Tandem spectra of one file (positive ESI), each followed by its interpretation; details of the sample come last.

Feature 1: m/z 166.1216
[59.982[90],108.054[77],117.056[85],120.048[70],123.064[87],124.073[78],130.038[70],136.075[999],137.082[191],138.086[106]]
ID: Ion formula C10H16NO+; adduct and structure open. (p = 0.97). RT 51 s.
Assigned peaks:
- 136.075 C8H10NO+

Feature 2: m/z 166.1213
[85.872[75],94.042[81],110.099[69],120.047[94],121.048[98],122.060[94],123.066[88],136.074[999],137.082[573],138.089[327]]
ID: Ion formula C10H16NO+; adduct and structure open. (p = 1.00). RT 60 s.
Assigned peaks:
- 136.074 C8H10NO+
- 122.060 C7H8NO+

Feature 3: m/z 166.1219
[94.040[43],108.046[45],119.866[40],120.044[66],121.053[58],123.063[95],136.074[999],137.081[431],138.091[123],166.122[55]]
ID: Ion formula C10H16NO+; adduct and structure open. (p = 1.00). RT 61 s.
Assigned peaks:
- 166.122 precursor
- 138.091 C8H12NO+
- 136.074 C8H10NO+

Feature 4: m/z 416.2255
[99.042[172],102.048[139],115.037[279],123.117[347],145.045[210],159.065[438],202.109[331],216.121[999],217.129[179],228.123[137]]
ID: Likely formula C20H33NO8 ([M+H]+, ion C20H34NO8+). (p = 0.93). RT 191 s.
Assigned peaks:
- 228.123 C11H18NO4+
- 216.121 C10H18NO4+
- 202.109 C9H16NO4+
- 159.065 C7H11O4+
- 123.117 C9H15+
- 115.037 C5H7O3+
Chance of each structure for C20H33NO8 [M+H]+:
- 0.17 COC(=O)CCC(=O)OCCN1C(C)(C)CC(OC(=O)CCC(=O)O)CC1(C)C (in silico)
- 0.83 other

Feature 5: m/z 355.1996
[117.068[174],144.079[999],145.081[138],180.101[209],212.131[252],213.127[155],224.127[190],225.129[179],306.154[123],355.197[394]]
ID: Ion formula C21H27N2O3+; adduct and structure open. (p = 0.98). RT 202 s.
Assigned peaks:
- 355.197 precursor
- 225.129 C16H17O+
- 224.127 C12H18NO3+
- 213.127 C15H17O+
- 180.101 C10H14NO2+
- 144.079 C10H10N+
- 117.068 C9H9+

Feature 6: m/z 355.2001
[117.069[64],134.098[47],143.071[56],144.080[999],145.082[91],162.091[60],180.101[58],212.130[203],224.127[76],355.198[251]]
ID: Ion formula C21H27N2O3+; adduct and structure open. (p = 1.00). RT 206 s.
Assigned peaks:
- 355.198 precursor
- 224.127 C12H18NO3+
- 180.101 C10H14NO2+
- 162.091 C10H12NO+
- 144.080 C10H10N+
- 143.071 C7H11O3+
- 134.098 C9H12N+
- 117.069 C9H9+

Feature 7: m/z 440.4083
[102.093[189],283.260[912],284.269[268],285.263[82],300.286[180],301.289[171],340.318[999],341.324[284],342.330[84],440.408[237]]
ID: Likely formula C27H53NO3 ([M+H]+, ion C27H54NO3+). Class: Fatty Acyls. (p = 0.92). RT 359 s.
Assigned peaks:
- 440.408 precursor
- 340.318 C21H42NO2+
- 300.286 C18H38NO2+
- 283.260 C18H35O2+
- 102.093 C5H12NO+
Chance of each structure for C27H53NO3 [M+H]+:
- 0.21 CCCCCCCCCCCCCCCC(=O)OCCN1C(C)(C)CC(O)CC1(C)C (in silico)
- 0.79 other

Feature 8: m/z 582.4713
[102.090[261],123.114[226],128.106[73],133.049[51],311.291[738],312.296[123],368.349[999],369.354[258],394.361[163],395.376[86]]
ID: Ion formula C34H64NO6+; adduct and structure open. (p = 0.93). RT 410 s.
Assigned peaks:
- 368.349 C23H46NO2+
- 311.291 C20H39O2+
- 133.049 C5H9O4+
- 128.106 C7H14NO+
- 102.090 C5H12NO+

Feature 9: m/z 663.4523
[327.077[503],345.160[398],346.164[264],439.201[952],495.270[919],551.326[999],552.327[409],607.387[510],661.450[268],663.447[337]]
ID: Ion formula C42H64O4P+; adduct and structure open. (p = 0.98). RT 481 s.
Assigned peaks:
- 663.447 precursor
- 607.387 C38H56O4P+
- 551.326 C34H48O4P+
- 495.270 C30H40O4P+
- 439.201 C26H32O4P+
Chance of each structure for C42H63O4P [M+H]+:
- 0.43 Tris(2,4-di-tert-butylphenyl)phosphate, CC(C)(C)c1ccc(OP(=O)(Oc2ccc(C(C)(C)C)cc2C(C)(C)C)Oc2ccc(C(C)(C)C)cc2C(C)(C)C)c(C(C)(C)C)c1
- 0.07 tris(2,6-ditert-butylphenyl) phosphate, CC(C)(C)c1cccc(C(C)(C)C)c1OP(=O)(Oc1c(C(C)(C)C)cccc1C(C)(C)C)Oc1c(C(C)(C)C)cccc1C(C)(C)C
- 0.50 other

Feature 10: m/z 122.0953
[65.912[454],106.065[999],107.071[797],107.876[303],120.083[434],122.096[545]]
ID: Likely formula C8H11N ([M+H]+, ion C8H12N+). (p = 0.97). RT 498 s.
Assigned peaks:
- 122.096 precursor
- 106.065 C7H8N+
Chance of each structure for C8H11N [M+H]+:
- 0.49 N,N-Dimethylaniline, CN(C)c1ccccc1
- 0.07 2,4,6-Trimethylpyridine, Cc1cc(C)nc(C)c1
- 0.44 other

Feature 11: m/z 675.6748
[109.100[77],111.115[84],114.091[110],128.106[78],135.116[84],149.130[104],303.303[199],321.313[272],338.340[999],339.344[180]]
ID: Ion formula C44H87N2O2+; adduct and structure open. Class: Fatty Acyls. (p = 0.99). RT 499 s.
Assigned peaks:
- 338.340 C22H44NO+
- 321.313 C22H41O+
- 149.130 C11H17+
- 135.116 C10H15+
- 128.106 C7H14NO+
- 114.091 C6H12NO+
- 111.115 C8H15+
- 109.100 C8H13+

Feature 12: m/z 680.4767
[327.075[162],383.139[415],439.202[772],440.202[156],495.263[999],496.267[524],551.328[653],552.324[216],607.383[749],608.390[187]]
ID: Ion formula C42H67NO4P+; adduct and structure open. Class: Organic phosphoric acids and derivatives. (p = 0.94). RT 502 s.
Assigned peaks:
- 608.390 C37H55NO4P+
- 607.383 C38H56O4P+
- 552.324 C33H47NO4P+
- 551.328 C34H48O4P+
- 495.263 C30H40O4P+
- 439.202 C26H32O4P+
- 383.139 C22H24O4P+
- 327.075 C18H16O4P+

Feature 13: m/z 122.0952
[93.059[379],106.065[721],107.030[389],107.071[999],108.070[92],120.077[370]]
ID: Likely formula C8H11N ([M+H]+, ion C8H12N+). (p = 0.94). RT 514 s.
Assigned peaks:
- 106.065 C7H8N+
Chance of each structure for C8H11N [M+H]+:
- 0.13 2,4,6-Trimethylpyridine, Cc1cc(C)nc(C)c1
- 0.06 N,N-Dimethylaniline, CN(C)c1ccccc1
- 0.81 other

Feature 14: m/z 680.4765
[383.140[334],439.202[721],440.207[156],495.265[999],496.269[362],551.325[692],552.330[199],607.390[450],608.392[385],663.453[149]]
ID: Ion formula C42H67NO4P+; adduct and structure open. Class: Organic phosphoric acids and derivatives. (p = 0.94). RT 523 s.
Assigned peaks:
- 663.453 C42H64O4P+
- 608.392 C37H55NO4P+
- 607.390 C38H56O4P+
- 551.325 C34H48O4P+
- 495.265 C30H40O4P+
- 439.202 C26H32O4P+
- 383.140 C22H24O4P+

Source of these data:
Instrument: maXis
Dose: 10 µM
Run type: standard
Extract: methanol
Data set: NIH Pharmacologically Active Library
MassIVE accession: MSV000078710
